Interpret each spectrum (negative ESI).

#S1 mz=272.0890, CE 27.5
<mz>58.0298</mz><i>125</i> C2H4NO-; <mz>74.0248</mz><i>189</i> C2H4NO2-; <mz>86.0248</mz><i>104</i> C3H4NO2-; <mz>87.0564</mz><i>55</i> C3H7N2O-; <mz>97.0408</mz><i>34</i>; <mz>99.0565</mz><i>244</i> C4H7N2O-; <mz>128.0355</mz><i>567</i> C5H6NO3-; <mz>143.0463</mz><i>999</i> C5H7N2O3-; <mz>145.0620</mz><i>31</i>; <mz>146.0461</mz><i>72</i> C5H8NO4-; <mz>179.0463</mz><i>128</i> C8H7N2O3- (C2H7NO3 lost); <mz>210.0884</mz><i>167</i> C9H12N3O3- (CH2O3 lost); <mz>254.0781</mz><i>88</i> C10H12N3O5- (H2O lost); <mz>272.0889</mz><i>131</i> C10H14N3O6- precursor
Ion formula C10H14N3O6-; adduct and structure open.

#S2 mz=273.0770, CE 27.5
<mz>171.0457</mz><i>37</i> C11H7O2-; <mz>172.0531</mz><i>297</i> C11H8O2-•; <mz>173.0609</mz><i>165</i> C11H9O2-; <mz>187.0402</mz><i>50</i> C11H7O3- (C4H6O2 lost); <mz>196.0529</mz><i>33</i>; <mz>200.0480</mz><i>53</i> C12H8O3-•; <mz>204.0429</mz><i>62</i> C11H8O4-•; <mz>211.0762</mz><i>67</i> C14H11O2- (CH2O3 lost); <mz>216.0427</mz><i>56</i> C12H8O4-•; <mz>229.0869</mz><i>523</i> C14H13O3- (CO2 lost); <mz>230.0905</mz><i>34</i>; <mz>247.0974</mz><i>29</i>; <mz>248.0322</mz><i>31</i>; <mz>273.0769</mz><i>999</i> C15H13O5- precursor
Ion C15H13O5-, likely [M-H]- of C15H14O5; structure open.

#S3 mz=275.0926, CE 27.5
<mz>89.0398</mz><i>42</i> C7H5-; <mz>95.0504</mz><i>63</i> C6H7O-; <mz>105.0347</mz><i>238</i> C7H5O-; <mz>117.0347</mz><i>94</i> C8H5O-; <mz>133.0296</mz><i>465</i> C8H5O2-; <mz>134.0375</mz><i>857</i> C8H6O2-•; <mz>135.0455</mz><i>252</i> C8H7O2-; <mz>161.0246</mz><i>58</i> C9H5O3-; <mz>162.0324</mz><i>225</i> C9H6O3-•; <mz>178.0268</mz><i>71</i>; <mz>187.0764</mz><i>42</i> C12H11O2- (C3H4O3 lost); <mz>231.1026</mz><i>807</i> C14H15O3- (CO2 lost); <mz>232.1063</mz><i>44</i>; <mz>275.0926</mz><i>999</i> C15H15O5- precursor
Ion C15H15O5-, likely [M-H]- of C15H16O5; structure open.

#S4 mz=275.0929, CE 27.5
<mz>105.0347</mz><i>180</i> C7H5O-; <mz>116.0506</mz><i>222</i>; <mz>116.0717</mz><i>143</i>; <mz>117.0346</mz><i>99</i> C8H5O-; <mz>133.0296</mz><i>497</i> C8H5O2-; <mz>134.0375</mz><i>961</i> C8H6O2-•; <mz>135.0456</mz><i>296</i> C8H7O2-; <mz>137.0244</mz><i>98</i> C7H5O3-; <mz>162.0323</mz><i>296</i> C9H6O3-•; <mz>177.0195</mz><i>73</i> C9H5O4- (C6H10O lost); <mz>178.0272</mz><i>431</i> C9H6O4-•; <mz>231.1026</mz><i>658</i> C14H15O3- (CO2 lost); <mz>241.1023</mz><i>76</i>; <mz>275.0930</mz><i>999</i> C15H15O5- precursor
Ion C15H15O5-, likely [M-H]- of C15H16O5; structure open.

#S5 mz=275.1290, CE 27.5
<mz>105.0348</mz><i>156</i> C7H5O-; <mz>133.0296</mz><i>883</i> C8H5O2-; <mz>134.0379</mz><i>147</i> C8H6O2-•; <mz>137.0246</mz><i>61</i>; <mz>148.0529</mz><i>46</i>; <mz>160.0165</mz><i>46</i>; <mz>177.0195</mz><i>189</i> C9H5O4- (C7H14 lost); <mz>178.0274</mz><i>96</i>; <mz>193.0507</mz><i>88</i>; <mz>260.1053</mz><i>999</i> C15H16O4-•; <mz>261.1088</mz><i>64</i>; <mz>275.1290</mz><i>764</i> C16H19O4- precursor
Level 3: related to the [M-H]- ion of (4,7,7-trimethyl-3-bicyclo[2.2.1]heptanyl) (E)-3-(4-hydroxy-3-methoxyphenyl)prop-2-enoate, COc1cc(C=CC(=O)OC2CC3CCC2(C)C3(C)C)ccc1O, with -C4H6 (-54.0470 Da). So [M-H]- of C16H20O4. The link is tentative.

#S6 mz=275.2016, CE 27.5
<mz>231.2118</mz><i>999</i> C17H27- (CO2 lost); <mz>232.2135</mz><i>46</i>; <mz>275.2007</mz><i>126</i> C18H27O2- precursor
Ion formula C18H27O2-; adduct and structure open. Class: Fatty Acyls.

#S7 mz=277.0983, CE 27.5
<mz>92.0506</mz><i>562</i> C6H6N-; <mz>116.0507</mz><i>743</i> C8H6N-; <mz>120.0455</mz><i>155</i> C7H6NO-; <mz>130.0663</mz><i>415</i> C9H8N-; <mz>156.0458</mz><i>107</i> C10H6NO-; <mz>207.0925</mz><i>107</i> C14H11N2- (C3H2O2 lost); <mz>231.0926</mz><i>251</i> C16H11N2- (CH2O2 lost); <mz>232.0767</mz><i>67</i> C16H10NO- (CH3NO lost); <mz>233.1083</mz><i>999</i> C16H13N2- (CO2 lost); <mz>234.1115</mz><i>89</i>; <mz>249.1032</mz><i>874</i> C16H13N2O- (CO lost); <mz>250.1064</mz><i>70</i>; <mz>259.0876</mz><i>257</i> C17H11N2O- (H2O lost); <mz>277.0985</mz><i>329</i> C17H13N2O2- precursor
Ion formula C17H13N2O2-; adduct and structure open.

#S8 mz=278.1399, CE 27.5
<mz>60.9931</mz><i>132</i> CHO3-; <mz>134.0977</mz><i>559</i> C9H12N-; <mz>160.0768</mz><i>52</i> C10H10NO-; <mz>160.1132</mz><i>98</i> C11H14N-; <mz>163.0403</mz><i>52</i> C9H7O3-; <mz>176.1079</mz><i>35</i>; <mz>186.1290</mz><i>73</i> C13H16N- (C2H4O4 lost); <mz>190.1239</mz><i>101</i> C12H16NO- (C3H4O3 lost); <mz>204.1394</mz><i>194</i> C13H18NO- (C2H2O3 lost); <mz>216.1394</mz><i>999</i> C14H18NO- (CH2O3 lost); <mz>217.1430</mz><i>64</i>; <mz>234.1503</mz><i>55</i> C14H20NO2- (CO2 lost); <mz>248.1289</mz><i>63</i> C14H18NO3- (CH2O lost); <mz>278.1404</mz><i>99</i> C15H20NO4- precursor
Ion C15H20NO4-, likely [M-H]- of C15H21NO4; structure open.

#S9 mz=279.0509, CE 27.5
<mz>71.0139</mz><i>182</i> C3H3O2-; <mz>115.0038</mz><i>403</i> C4H3O4-; <mz>119.0502</mz><i>302</i> C8H7O-; <mz>133.0144</mz><i>999</i> C4H5O5-; <mz>163.0401</mz><i>316</i> C9H7O3-
Ion formula C13H11O7-; adduct and structure open.

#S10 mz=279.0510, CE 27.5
<mz>71.0139</mz><i>202</i> C3H3O2-; <mz>115.0039</mz><i>106</i> C4H3O4-; <mz>119.0503</mz><i>634</i> C8H7O-; <mz>133.0143</mz><i>84</i> C4H5O5-; <mz>163.0401</mz><i>999</i> C9H7O3-; <mz>164.0437</mz><i>32</i>
Ion C13H11O7-, likely [M-H]- of C13H12O7; structure open.
Structure candidates for C13H12O7 [M-H]-, most likely first: 2-(p-coumaroyl)malic acid, O=C(O)CC(OC(=O)C=Cc1ccc(O)cc1)C(=O)O (0.45); none of these (0.55)

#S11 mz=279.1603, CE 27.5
<mz>59.0137</mz><i>376</i> C2H3O2-; <mz>71.0138</mz><i>387</i> C3H3O2-; <mz>83.0503</mz><i>436</i> C5H7O-; <mz>97.0660</mz><i>452</i> C6H9O-; <mz>123.0817</mz><i>695</i> C8H11O-; <mz>137.0973</mz><i>455</i> C9H13O-; <mz>153.0927</mz><i>308</i> C9H13O2-; <mz>163.0765</mz><i>526</i> C10H11O2-; <mz>181.0873</mz><i>521</i> C10H13O3- (C6H10O lost); <mz>181.1233</mz><i>441</i> C11H17O2- (C5H6O2 lost); <mz>217.1597</mz><i>964</i> C15H21O- (CH2O3 lost); <mz>235.1703</mz><i>423</i> C15H23O2- (CO2 lost); <mz>261.1505</mz><i>307</i> C16H21O3- (H2O lost); <mz>279.1601</mz><i>999</i> C16H23O4- precursor
Ion C16H23O4-, likely [M-H]- of C16H24O4; structure open.

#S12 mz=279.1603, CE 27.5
<mz>59.0138</mz><i>95</i> C2H3O2-; <mz>71.0139</mz><i>75</i> C3H3O2-; <mz>71.0503</mz><i>146</i> C4H7O-; <mz>95.0506</mz><i>87</i> C6H7O-; <mz>109.0660</mz><i>316</i> C7H9O-; <mz>111.0452</mz><i>206</i> C6H7O2-; <mz>119.0504</mz><i>124</i> C8H7O-; <mz>127.0766</mz><i>158</i> C7H11O2-; <mz>163.0402</mz><i>194</i> C9H7O3-; <mz>163.1131</mz><i>195</i> C11H15O-; <mz>217.1599</mz><i>408</i> C15H21O- (CH2O3 lost); <mz>261.1496</mz><i>999</i> C16H21O3- (H2O lost); <mz>262.1531</mz><i>78</i>; <mz>279.1600</mz><i>272</i> C16H23O4- precursor
Ion C16H23O4-, likely [M-H]- of C16H24O4; structure open.
Structure candidates for C16H24O4 [M-H]-, most likely first: CCC(O)C=CC1CCC(=O)C1CC=CCCC(=O)O (0.39); none of these (0.61)

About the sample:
Organism listed for the study: Raphanus sativus
Instrument: Q Exactive
Dataset: Reference metabolome of Raphanus sativus, several tissues, redundant spectra removed
